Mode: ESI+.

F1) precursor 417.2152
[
- mz 70.066 intens 88 (C4H8N+)
- mz 86.097 intens 22 (C5H12N+)
- mz 116.071 intens 40 (C5H10NO2+)
- mz 119.086 intens 15 (C9H11+)
- mz 120.081 intens 44 (C8H10N+)
- mz 127.087 intens 92 (C6H11N2O+)
- mz 129.103 intens 4
- mz 155.082 intens 100 (C7H11N2O2+)
- mz 226.856 intens 4
- mz 246.119 intens 4
- mz 263.141 intens 4 (C14H19N2O3+)
- mz 269.041 intens 4
- mz 271.771 intens 4
- mz 274.156 intens 17 (C15H20N3O2+)
- mz 302.150 intens 39 (C16H20N3O3+)
- mz 354.214 intens 5
- mz 391.884 intens 4
- mz 417.211 intens 6 (C21H29N4O5+ (precursor))
]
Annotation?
C21H29N4O5+; most likely C21H28N4O5 as [M+H]+. No structure assigned. Estimated probability 0.98. RT = 9.5 min.
Ranked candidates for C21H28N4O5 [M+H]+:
- NCC(=O)N1CCCC1C(=O)NC(Cc1ccccc1)C(=O)N1CCCC1C(=O)O (in silico) (0.21)
- none of these (0.79)

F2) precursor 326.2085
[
- mz 70.066 intens 100 (C4H8N+)
- mz 72.082 intens 4
- mz 84.082 intens 2
- mz 86.097 intens 5 (C5H12N+)
- mz 98.061 intens 5 (C5H8NO+)
- mz 102.056 intens 3
- mz 116.071 intens 3
- mz 116.931 intens 2
- mz 126.056 intens 3
- mz 132.102 intens 3
- mz 135.081 intens 3
- mz 146.061 intens 3
- mz 177.935 intens 2
- mz 183.150 intens 3
- mz 195.113 intens 3
- mz 211.145 intens 3
- mz 229.155 intens 65 (C11H21N2O3+)
- mz 326.209 intens 39 (C16H28N3O4+ (precursor))
]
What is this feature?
C16H28N3O4+; most likely C16H27N3O4 as [M+H]+. No structure assigned. Estimated probability 0.97. RT = 9.8 min.
Ranked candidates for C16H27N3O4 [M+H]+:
- Pro-Ile-Pro, CCC(C)C(NC(=O)C1CCCN1)C(=O)N1CCCC1C(=O)O (0.08)
- Ile-Pro-Pro, CCC(C)C(N)C(=O)N1CCCC1C(=O)N1CCCC1C(=O)O (0.08)
- Pro-Leu-Pro, CC(C)CC(NC(=O)C1CCCN1)C(=O)N1CCCC1C(=O)O (0.07)
- none of these (0.77)

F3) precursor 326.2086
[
- mz 60.045 intens 31 (C2H6NO+)
- mz 70.066 intens 43 (C4H8N+)
- mz 81.071 intens 7 (C6H9+)
- mz 88.040 intens 10 (C3H6NO2+)
- mz 95.086 intens 9 (C7H11+)
- mz 106.051 intens 100 (C3H8NO3+)
- mz 107.086 intens 3
- mz 109.102 intens 11 (C8H13+)
- mz 121.102 intens 3
- mz 123.117 intens 5 (C9H15+)
- mz 126.055 intens 6 (C6H8NO2+)
- mz 167.119 intens 3
- mz 203.180 intens 6 (C15H23+)
- mz 213.124 intens 3
- mz 221.191 intens 7 (C15H25O+)
- mz 229.155 intens 40 (C11H21N2O3+)
- mz 308.222 intens 3
- mz 326.208 intens 22 (C16H28N3O4+ (precursor))
]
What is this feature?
C16H28N3O4+; most likely C16H27N3O4 as [M+H]+. No structure assigned. Likely class: Polypeptides. Estimated probability 0.99. RT = 10.8 min

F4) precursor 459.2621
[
- mz 70.066 intens 100 (C4H8N+)
- mz 72.082 intens 11 (C4H10N+)
- mz 86.097 intens 4 (C5H12N+)
- mz 98.061 intens 8 (C5H8NO+)
- mz 116.071 intens 3
- mz 120.081 intens 2
- mz 126.055 intens 7 (C6H8NO2+)
- mz 169.134 intens 23 (C9H17N2O+)
- mz 197.129 intens 24 (C10H17N2O2+)
- mz 229.155 intens 3
- mz 263.140 intens 29 (C14H19N2O3+)
- mz 360.193 intens 33 (C19H26N3O4+)
- mz 421.151 intens 2
- mz 459.262 intens 5 (C24H35N4O5+ (precursor))
]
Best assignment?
C24H35N4O5+; most likely C24H34N4O5 as [M+H]+. No structure assigned. Estimated probability 0.97. RT = 10.9 min.
Ranked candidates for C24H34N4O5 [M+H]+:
- CC(C)C(N)C(=O)N1CCCC1C(=O)N1CCCC1C(=O)NC(Cc1ccccc1)C(=O)O (in silico) (0.22)
- none of these (0.78)

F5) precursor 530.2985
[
- mz 70.066 intens 44 (C4H8N+)
- mz 120.081 intens 9 (C8H10N+)
- mz 127.087 intens 24 (C6H11N2O+)
- mz 155.082 intens 35 (C7H11N2O2+)
- mz 183.150 intens 3
- mz 217.134 intens 2
- mz 229.155 intens 100 (C11H21N2O3+)
- mz 274.156 intens 2
- mz 284.140 intens 5 (C16H18N3O2+)
- mz 302.151 intens 4 (C16H20N3O3+)
- mz 376.224 intens 4 (C20H30N3O4+)
- mz 530.299 intens 2 (C27H40N5O6+ (precursor))
]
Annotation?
C27H40N5O6+; most likely C27H39N5O6 as [M+H]+. No structure assigned. Estimated probability 1.00. RT = 9.5 min.
Ranked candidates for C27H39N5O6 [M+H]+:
- CCC(C)C(NC(=O)C1CCCN1C(=O)C(Cc1ccccc1)NC(=O)C1CCCN1C(=O)CN)C(=O)O (0.49)
- CC(C)CC(NC(=O)C1CCCN1C(=O)C(Cc1ccccc1)NC(=O)C1CCCN1C(=O)CN)C(=O)O (0.21)
- none of these (0.30)

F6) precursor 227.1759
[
- mz 70.066 intens 2
- mz 86.097 intens 100 (C5H12N+)
- mz 98.097 intens 3
- mz 98.976 intens 2
- mz 114.092 intens 14 (C6H12NO+)
- mz 154.159 intens 18 (C10H20N+)
- mz 182.155 intens 32 (C11H20NO+)
- mz 199.181 intens 13 (C11H23N2O+)
- mz 227.176 intens 63 (C12H23N2O2+ (precursor))
]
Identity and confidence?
Ion formula C12H23N2O2+; adduct and structure open. May be an in-source fragment. Estimated probability 1.00. RT = 10.6 min

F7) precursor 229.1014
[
- mz 70.066 intens 37 (C4H8N+)
- mz 125.071 intens 6 (C6H9N2O+)
- mz 153.103 intens 3
- mz 181.098 intens 100 (C9H13N2O2+)
- mz 229.100 intens 6 (C10H17N2O2S+ (precursor))
]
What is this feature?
C10H17N2O2S+; most likely C10H16N2O2S as [M+H]+. No structure assigned. Estimated probability 0.97. RT = 9.7 min.
Ranked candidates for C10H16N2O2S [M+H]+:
- cyclo(methionylpropyl), CSCCC1NC(=O)C2CCCN2C1=O (0.35)
- none of these (0.65)

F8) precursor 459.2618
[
- mz 70.066 intens 100 (C4H8N+)
- mz 72.082 intens 15 (C4H10N+)
- mz 84.045 intens 2
- mz 84.081 intens 3
- mz 86.097 intens 9 (C5H12N+)
- mz 98.061 intens 7 (C5H8NO+)
- mz 116.071 intens 4
- mz 126.055 intens 3
- mz 158.084 intens 3
- mz 169.134 intens 30 (C9H17N2O+)
- mz 195.113 intens 2
- mz 197.129 intens 28 (C10H17N2O2+)
- mz 229.155 intens 3
- mz 263.140 intens 38 (C14H19N2O3+)
- mz 328.151 intens 7
- mz 360.192 intens 45 (C19H26N3O4+)
- mz 459.264 intens 2 (C24H35N4O5+ (precursor))
]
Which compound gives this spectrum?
C24H35N4O5+; most likely C24H34N4O5 as [M+H]+. No structure assigned. Estimated probability 0.96. RT = 10.5 min.
Ranked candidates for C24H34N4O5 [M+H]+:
- CC(C)C(N)C(=O)N1CCCC1C(=O)N1CCCC1C(=O)NC(Cc1ccccc1)C(=O)O (in silico) (0.22)
- none of these (0.78)

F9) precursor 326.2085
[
- mz 60.045 intens 5 (C2H6NO+)
- mz 70.066 intens 100 (C4H8N+)
- mz 86.097 intens 7 (C5H12N+)
- mz 95.087 intens 2
- mz 98.061 intens 4
- mz 106.050 intens 26 (C3H8NO3+)
- mz 126.056 intens 7 (C6H8NO2+)
- mz 183.150 intens 2
- mz 195.114 intens 3
- mz 229.155 intens 93 (C11H21N2O3+)
- mz 326.208 intens 48 (C16H28N3O4+ (precursor))
]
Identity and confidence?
C16H28N3O4+; most likely C16H27N3O4 as [M+H]+. No structure assigned. Likely class: Polypeptides. Estimated probability 0.97. RT = 10.1 min

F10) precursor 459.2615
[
- mz 70.066 intens 100 (C4H8N+)
- mz 72.082 intens 11 (C4H10N+)
- mz 86.097 intens 5 (C5H12N+)
- mz 98.061 intens 7 (C5H8NO+)
- mz 126.056 intens 6 (C6H8NO2+)
- mz 169.134 intens 41 (C9H17N2O+)
- mz 197.129 intens 37 (C10H17N2O2+)
- mz 263.140 intens 50 (C14H19N2O3+)
- mz 360.193 intens 52 (C19H26N3O4+)
- mz 459.264 intens 9 (C24H35N4O5+ (precursor))
]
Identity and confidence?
C24H35N4O5+; most likely C24H34N4O5 as [M+H]+. No structure assigned. Estimated probability 0.99. RT = 9.5 min.
Ranked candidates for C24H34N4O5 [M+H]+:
- CC(C)C(N)C(=O)N1CCCC1C(=O)N1CCCC1C(=O)NC(Cc1ccccc1)C(=O)O (in silico) (0.22)
- none of these (0.78)

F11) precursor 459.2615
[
- mz 61.012 intens 2
- mz 70.066 intens 100 (C4H8N+)
- mz 71.069 intens 8
- mz 72.082 intens 11 (C4H10N+)
- mz 86.097 intens 3
- mz 98.061 intens 2
- mz 126.056 intens 5 (C6H8NO2+)
- mz 169.134 intens 28 (C9H17N2O+)
- mz 197.129 intens 23 (C10H17N2O2+)
- mz 229.155 intens 18 (C11H21N2O3+)
- mz 230.159 intens 20
- mz 263.140 intens 38 (C14H19N2O3+)
- mz 360.192 intens 35 (C19H26N3O4+)
- mz 459.262 intens 5 (C24H35N4O5+ (precursor))
]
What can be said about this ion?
C24H35N4O5+; most likely C24H34N4O5 as [M+H]+. No structure assigned. Likely class: Polypeptides. Estimated probability 0.96. RT = 10.2 min.
Ranked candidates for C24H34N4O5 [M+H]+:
- CC(C)C(N)C(=O)N1CCCC1C(=O)N1CCCC1C(=O)NC(Cc1ccccc1)C(=O)O (in silico) (0.22)
- none of these (0.78)

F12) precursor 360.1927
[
- mz 58.066 intens 8 (C3H8N+)
- mz 70.066 intens 100 (C4H8N+)
- mz 91.055 intens 14 (C7H7+)
- mz 98.061 intens 6 (C5H8NO+)
- mz 106.050 intens 4 (C3H8NO3+)
- mz 116.071 intens 6 (C5H10NO2+)
- mz 120.081 intens 2
- mz 126.055 intens 8 (C6H8NO2+)
- mz 217.134 intens 8 (C13H17N2O+)
- mz 263.140 intens 66 (C14H19N2O3+)
- mz 268.301 intens 8
- mz 324.219 intens 3
- mz 360.193 intens 28 (C19H26N3O4+ (precursor))
]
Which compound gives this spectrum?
C19H26N3O4+; most likely C19H25N3O4 as [M+H]+. No structure assigned. Estimated probability 0.99. RT = 11.1 min.
Ranked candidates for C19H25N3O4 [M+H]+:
- Pro-Pro-Phe, O=C(O)C(Cc1ccccc1)NC(=O)C1CCCN1C(=O)C1CCCN1 (0.08)
- Pro-Phe-Pro, O=C(NC(Cc1ccccc1)C(=O)N1CCCC1C(=O)O)C1CCCN1 (0.06)
- none of these (0.86)

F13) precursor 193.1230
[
- mz 69.071 intens 4
- mz 91.055 intens 5 (C7H7+)
- mz 93.071 intens 5 (C7H9+)
- mz 95.086 intens 5 (C7H11+)
- mz 98.976 intens 16
- mz 105.071 intens 26 (C8H9+)
- mz 107.086 intens 12 (C8H11+)
- mz 116.986 intens 11
- mz 119.020 intens 3
- mz 119.086 intens 24 (C9H11+)
- mz 133.102 intens 100 (C10H13+)
- mz 134.997 intens 4
- mz 147.117 intens 35 (C11H15+)
- mz 151.112 intens 4 (C10H15O+)
- mz 157.102 intens 5 (C12H13+)
- mz 161.013 intens 5
- mz 175.112 intens 16 (C12H15O+)
- mz 193.123 intens 40 (C12H17O2+ (precursor))
]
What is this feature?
Ion formula C12H17O2+; adduct and structure open. Estimated probability 1.00. RT = 10.5 min

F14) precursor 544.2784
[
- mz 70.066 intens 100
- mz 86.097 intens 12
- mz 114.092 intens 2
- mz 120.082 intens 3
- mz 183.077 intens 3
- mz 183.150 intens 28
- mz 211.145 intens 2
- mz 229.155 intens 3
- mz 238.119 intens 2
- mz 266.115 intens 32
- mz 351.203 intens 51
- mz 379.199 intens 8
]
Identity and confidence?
Unknown. RT = 10.0 min

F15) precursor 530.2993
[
- mz 70.066 intens 52 (C4H8N+)
- mz 120.081 intens 10 (C8H10N+)
- mz 127.087 intens 26 (C6H11N2O+)
- mz 155.082 intens 31 (C7H11N2O2+)
- mz 183.150 intens 3
- mz 217.134 intens 3
- mz 229.155 intens 100 (C11H21N2O3+)
- mz 245.129 intens 2
- mz 274.156 intens 2
- mz 284.140 intens 4
- mz 302.151 intens 6 (C16H20N3O3+)
- mz 376.224 intens 4 (C20H30N3O4+)
- mz 530.300 intens 4 (C27H40N5O6+ (precursor))
]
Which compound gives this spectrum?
C27H40N5O6+; most likely C27H39N5O6 as [M+H]+. No structure assigned. Estimated probability 1.00. RT = 9.8 min.
Ranked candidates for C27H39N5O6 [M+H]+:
- CCC(C)C(NC(=O)C1CCCN1C(=O)C(Cc1ccccc1)NC(=O)C1CCCN1C(=O)CN)C(=O)O (0.49)
- CC(C)CC(NC(=O)C1CCCN1C(=O)C(Cc1ccccc1)NC(=O)C1CCCN1C(=O)CN)C(=O)O (0.21)
- none of these (0.30)

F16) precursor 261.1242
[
- mz 70.066 intens 71 (C4H8N+ pyrrolinium (proline/pyrrolidine immonium))
- mz 86.097 intens 7
- mz 98.061 intens 12 (C5H8NO+)
- mz 107.050 intens 24 (C7H7O+ hydroxybenzyl)
- mz 113.071 intens 3 (C5H9N2O+)
- mz 119.050 intens 2 (C8H7O+)
- mz 120.081 intens 19
- mz 136.076 intens 82 (C8H10NO+ tyrosine immonium)
- mz 147.044 intens 4 (C9H7O2+)
- mz 154.074 intens 6
- mz 155.082 intens 15 (C7H11N2O2+)
- mz 188.144 intens 5
- mz 216.138 intens 3
- mz 229.075 intens 3
- mz 233.129 intens 11 (C13H17N2O2+)
- mz 233.165 intens 4
- mz 261.124 intens 100 (C14H17N2O3+ (precursor))
]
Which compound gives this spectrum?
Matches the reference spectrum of cyclo(tyrosyl-prolyl). Formula C14H16N2O3, ion [M+H]+, structure O=C1C(Cc2ccc(O)cc2)N=C(O)C2CCCN12. Isomers are not excluded. RT = 9.8 min

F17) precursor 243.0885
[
- mz 70.066 intens 1
- mz 86.097 intens 1
- mz 152.059 intens 2 (C7H8N2O2+•)
- mz 172.088 intens 15 (C10H10N3+)
- mz 179.082 intens 1
- mz 187.124 intens 1
- mz 198.067 intens 2 (C11H8N3O+)
- mz 200.083 intens 4 (C11H10N3O+)
- mz 215.119 intens 2
- mz 216.077 intens 17 (C11H10N3O2+)
- mz 229.075 intens 2
- mz 243.088 intens 100 (C12H11N4O2+ (precursor))
]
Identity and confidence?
lumichrome, Cc1cc2nc3[nH]c(=O)[nH]c(=O)c3nc2cc1C; C12H10N4O2, [M+H]+. No standard was run. Estimated probability 0.92. RT = 9.9 min.
Ranked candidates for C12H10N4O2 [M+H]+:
- lumichrome, Cc1cc2nc3[nH]c(=O)[nH]c(=O)c3nc2cc1C (0.92)
- none of these (0.08)

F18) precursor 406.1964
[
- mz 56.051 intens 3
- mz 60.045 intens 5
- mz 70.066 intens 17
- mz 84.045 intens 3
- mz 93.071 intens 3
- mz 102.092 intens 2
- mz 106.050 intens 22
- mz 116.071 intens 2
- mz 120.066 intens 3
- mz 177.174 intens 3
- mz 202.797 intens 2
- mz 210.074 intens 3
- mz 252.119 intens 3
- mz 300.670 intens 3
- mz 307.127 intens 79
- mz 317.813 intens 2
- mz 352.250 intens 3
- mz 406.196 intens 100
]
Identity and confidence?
No confident match or formula. RT = 10.7 min

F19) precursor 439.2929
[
- mz 70.066 intens 100 (C4H8N+)
- mz 72.082 intens 7 (C4H10N+)
- mz 74.061 intens 8 (C3H8NO+)
- mz 84.082 intens 10 (C5H10N+)
- mz 86.097 intens 14 (C5H12N+)
- mz 116.071 intens 10 (C5H10NO2+)
- mz 140.144 intens 10 (C9H18N+)
- mz 169.134 intens 7 (C9H17N2O+)
- mz 181.134 intens 14 (C10H17N2O+)
- mz 183.150 intens 17 (C10H19N2O+)
- mz 197.166 intens 14 (C11H21N2O+)
- mz 211.145 intens 22 (C11H19N2O2+)
- mz 215.140 intens 42 (C10H19N2O3+)
- mz 225.161 intens 16 (C12H21N2O2+)
- mz 229.155 intens 27 (C11H21N2O3+)
- mz 326.208 intens 32 (C16H28N3O4+)
- mz 388.720 intens 7
- mz 439.292 intens 16 (C22H39N4O5+ (precursor))
]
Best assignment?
C22H39N4O5+; most likely C22H38N4O5 as [M+H]+. No structure assigned. Estimated probability 0.94. RT = 9.5 min

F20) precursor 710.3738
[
- mz 70.066 intens 98 (C4H8N+)
- mz 86.097 intens 27 (C5H12N+)
- mz 125.072 intens 3
- mz 167.082 intens 13 (C8H11N2O2+)
- mz 183.150 intens 3
- mz 184.109 intens 11 (C8H14N3O2+)
- mz 195.077 intens 8 (C9H11N2O3+)
- mz 212.104 intens 70 (C9H14N3O3+)
- mz 229.155 intens 100 (C11H21N2O3+)
- mz 264.135 intens 4
- mz 309.145 intens 7
- mz 325.188 intens 3
- mz 343.199 intens 3
- mz 423.224 intens 4 (C19H35O10+)
- mz 440.252 intens 32
]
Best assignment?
C32H52N7O11+; most likely C32H51N7O11 as [M+H]+. No structure assigned. Estimated probability 0.98. RT = 10.2 min

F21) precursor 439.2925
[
- mz 70.066 intens 100 (C4H8N+)
- mz 72.082 intens 7 (C4H10N+)
- mz 74.061 intens 9 (C3H8NO+)
- mz 86.097 intens 12 (C5H12N+)
- mz 120.081 intens 4 (C8H10N+)
- mz 169.134 intens 8 (C9H17N2O+)
- mz 171.113 intens 6 (C8H15N2O2+)
- mz 183.150 intens 12 (C10H19N2O+)
- mz 197.129 intens 7 (C10H17N2O2+)
- mz 211.145 intens 16 (C11H19N2O2+)
- mz 229.155 intens 21 (C11H21N2O3+)
- mz 263.140 intens 5 (C14H19N2O3+)
- mz 285.122 intens 4
- mz 326.208 intens 21 (C16H28N3O4+)
- mz 360.193 intens 6
- mz 382.175 intens 5
- mz 388.721 intens 11
- mz 389.222 intens 5
]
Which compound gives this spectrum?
C22H39N4O5+; most likely C22H38N4O5 as [M+H]+. No structure assigned. Estimated probability 0.99. RT = 10.3 min

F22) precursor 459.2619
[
- mz 70.066 intens 100 (C4H8N+)
- mz 72.082 intens 16 (C4H10N+)
- mz 86.097 intens 6 (C5H12N+)
- mz 98.061 intens 7 (C5H8NO+)
- mz 126.056 intens 7 (C6H8NO2+)
- mz 169.134 intens 27 (C9H17N2O+)
- mz 197.129 intens 25 (C10H17N2O2+)
- mz 229.156 intens 3
- mz 263.140 intens 41 (C14H19N2O3+)
- mz 360.193 intens 33 (C19H26N3O4+)
- mz 459.261 intens 5 (C24H35N4O5+ (precursor))
]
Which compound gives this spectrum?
C24H35N4O5+; most likely C24H34N4O5 as [M+H]+. No structure assigned. Estimated probability 0.98. RT = 9.8 min.
Ranked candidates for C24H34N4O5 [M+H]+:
- CC(C)C(N)C(=O)N1CCCC1C(=O)N1CCCC1C(=O)NC(Cc1ccccc1)C(=O)O (in silico) (0.22)
- none of these (0.78)

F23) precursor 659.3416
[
- mz 70.066 intens 100 (C4H8N+)
- mz 120.082 intens 17 (C8H10N+)
- mz 127.087 intens 27 (C6H11N2O+)
- mz 155.082 intens 30 (C7H11N2O2+)
- mz 169.062 intens 6 (C7H9N2O3+)
- mz 169.098 intens 6 (C8H13N2O2+)
- mz 199.109 intens 12 (C9H15N2O3+)
- mz 217.134 intens 15 (C13H17N2O+)
- mz 227.103 intens 18 (C10H15N2O4+)
- mz 229.155 intens 96 (C11H21N2O3+)
- mz 244.130 intens 11 (C10H18N3O4+)
- mz 245.130 intens 5 (C14H17N2O2+)
- mz 274.155 intens 5
- mz 302.151 intens 10 (C16H20N3O3+)
- mz 344.183 intens 30 (C15H26N3O6+)
- mz 431.193 intens 11 (C21H27N4O6+)
- mz 530.298 intens 6
- mz 659.341 intens 17 (C32H47N6O9+ (precursor))
]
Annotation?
C32H47N6O9+; most likely C32H46N6O9 as [M+H]+. No structure assigned. Estimated probability 0.96. RT = 10.4 min

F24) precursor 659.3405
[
- mz 70.066 intens 100 (C4H8N+)
- mz 84.082 intens 4 (C5H10N+)
- mz 116.071 intens 5 (C5H10NO2+)
- mz 120.081 intens 13 (C8H10N+)
- mz 132.081 intens 10 (C9H10N+)
- mz 141.103 intens 7 (C7H13N2O+)
- mz 155.082 intens 4 (C7H11N2O2+)
- mz 169.098 intens 7 (C8H13N2O2+)
- mz 199.109 intens 5 (C9H15N2O3+)
- mz 201.139 intens 6 (C13H17N2+)
- mz 217.134 intens 7 (C13H17N2O+)
- mz 227.104 intens 20 (C10H15N2O4+)
- mz 229.155 intens 59 (C11H21N2O3+)
- mz 244.130 intens 6 (C10H18N3O4+)
- mz 263.139 intens 4 (C14H19N2O3+)
- mz 344.182 intens 22
- mz 533.514 intens 4
- mz 659.337 intens 6 (C32H47N6O9+ (precursor))
]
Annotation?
C32H47N6O9+; most likely C32H46N6O9 as [M+H]+. No structure assigned. Estimated probability 0.97. RT = 9.8 min

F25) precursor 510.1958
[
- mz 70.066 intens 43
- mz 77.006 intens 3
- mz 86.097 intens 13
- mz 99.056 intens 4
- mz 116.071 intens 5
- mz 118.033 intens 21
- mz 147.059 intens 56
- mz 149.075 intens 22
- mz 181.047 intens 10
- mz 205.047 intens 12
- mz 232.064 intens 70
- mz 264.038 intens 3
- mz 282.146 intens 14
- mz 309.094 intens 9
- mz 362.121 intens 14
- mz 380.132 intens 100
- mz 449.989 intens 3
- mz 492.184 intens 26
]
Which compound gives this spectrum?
No confident match or formula. RT = 10.8 min

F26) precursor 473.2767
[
- mz 70.066 intens 100 (C4H8N+)
- mz 86.097 intens 12 (C5H12N+)
- mz 95.061 intens 6 (C5H7N2+)
- mz 116.071 intens 2
- mz 120.081 intens 8 (C8H10N+)
- mz 122.072 intens 9 (C6H8N3+)
- mz 150.067 intens 3
- mz 183.150 intens 8 (C10H19N2O+)
- mz 217.134 intens 23 (C13H17N2O+)
- mz 229.155 intens 88 (C11H21N2O3+)
- mz 235.156 intens 16 (C12H19N4O+)
- mz 245.129 intens 9 (C14H17N2O2+)
- mz 263.151 intens 29 (C13H19N4O2+)
- mz 360.204 intens 2
- mz 376.224 intens 5 (C20H30N3O4+)
]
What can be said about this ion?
C25H37N4O5+; most likely C25H36N4O5 as [M+H]+. No structure assigned. Likely class: Polypeptides. Estimated probability 0.90. RT = 10.3 min.
Ranked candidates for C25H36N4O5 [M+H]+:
- CCC(C)C(NC(=O)C1CCCN1C(=O)C(Cc1ccccc1)NC(=O)C1CCCN1)C(=O)O (in silico) (0.10)
- CC(C)CC(NC(=O)C1CCCN1C(=O)C(Cc1ccccc1)NC(=O)C1CCCN1)C(=O)O (in silico) (0.03)
- none of these (0.87)

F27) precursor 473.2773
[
- mz 70.066 intens 93 (C4H8N+)
- mz 86.097 intens 12 (C5H12N+)
- mz 116.071 intens 3
- mz 120.081 intens 8 (C8H10N+)
- mz 183.150 intens 4
- mz 217.134 intens 23 (C13H17N2O+)
- mz 229.155 intens 100 (C11H21N2O3+)
- mz 245.129 intens 14 (C14H17N2O2+)
- mz 263.151 intens 2
- mz 376.224 intens 4 (C20H30N3O4+)
- mz 473.278 intens 9 (C25H37N4O5+ (precursor))
]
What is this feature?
C25H37N4O5+; most likely C25H36N4O5 as [M+H]+. No structure assigned. Likely class: Polypeptides. Estimated probability 0.94. RT = 9.5 min.
Ranked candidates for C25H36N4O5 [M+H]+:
- CCC(C)C(NC(=O)C1CCCN1C(=O)C(Cc1ccccc1)NC(=O)C1CCCN1)C(=O)O (in silico) (0.16)
- CC(C)CC(NC(=O)C1CCCN1C(=O)C(Cc1ccccc1)NC(=O)C1CCCN1)C(=O)O (in silico) (0.05)
- none of these (0.79)

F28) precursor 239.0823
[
- mz 73.048 intens 4
- mz 81.071 intens 1
- mz 91.058 intens 3
- mz 94.030 intens 24 (C5H4NO+)
- mz 105.034 intens 1 (C7H5O+)
- mz 116.050 intens 5 (C8H6N+)
- mz 118.066 intens 9 (C8H8N+)
- mz 162.055 intens 1 (C9H8NO2+)
- mz 168.082 intens 5 (C12H10N+)
- mz 172.040 intens 1 (C10H6NO2+)
- mz 193.135 intens 1
- mz 207.033 intens 1
- mz 207.056 intens 1 (C13H7N2O+)
- mz 211.087 intens 5 (C13H11N2O+)
- mz 221.072 intens 1
- mz 221.085 intens 4
- mz 225.068 intens 1
- mz 239.082 intens 100 (C14H11N2O2+ (precursor))
]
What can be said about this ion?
Ion formula C14H11N2O2+; adduct and structure open. Estimated probability 0.94. RT = 9.7 min

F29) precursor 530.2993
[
- mz 70.066 intens 73 (C4H8N+)
- mz 86.097 intens 5 (C5H12N+)
- mz 120.081 intens 10 (C8H10N+)
- mz 127.087 intens 29 (C6H11N2O+)
- mz 155.082 intens 34 (C7H11N2O2+)
- mz 183.150 intens 3
- mz 229.155 intens 100 (C11H21N2O3+)
- mz 274.156 intens 4
- mz 284.140 intens 4 (C16H18N3O2+)
- mz 302.151 intens 9 (C16H20N3O3+)
- mz 376.224 intens 4
- mz 530.300 intens 4 (C27H40N5O6+ (precursor))
]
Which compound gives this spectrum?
C27H40N5O6+; most likely C27H39N5O6 as [M+H]+. No structure assigned. Estimated probability 0.99. RT = 10.1 min.
Ranked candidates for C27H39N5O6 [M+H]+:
- CCC(C)C(NC(=O)C1CCCN1C(=O)C(Cc1ccccc1)NC(=O)C1CCCN1C(=O)CN)C(=O)O (0.49)
- CC(C)CC(NC(=O)C1CCCN1C(=O)C(Cc1ccccc1)NC(=O)C1CCCN1C(=O)CN)C(=O)O (0.21)
- none of these (0.30)

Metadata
Organism: Bacillus amyloliquefaciens
Mass spectrometer: Q Exactive
Preparation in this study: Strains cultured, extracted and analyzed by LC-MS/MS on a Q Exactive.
Strain: GZYCT-4
Dataset: Tiny Earth JGI strains Batch 1
